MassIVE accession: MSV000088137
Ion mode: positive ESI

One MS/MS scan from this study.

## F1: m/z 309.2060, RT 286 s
major: 67.0546 [C5H7+] 81.0699 [C6H9+] 90.9767 93.0698 [C7H9+] 95.0855 [C7H11+] 97.0649 [C6H9O+] 106.9505 119.0855 [C9H11+] 123.0418 123.0804 [C8H11O+] 133.1017 [C10H13+] 254.8702 291.1949 [C18H27O3+ (loss of H2O)] 309.2051 [C18H29O4+ (precursor)]
Annotation: Ion formula C18H29O4+; adduct and structure open. Confidence 0.99.
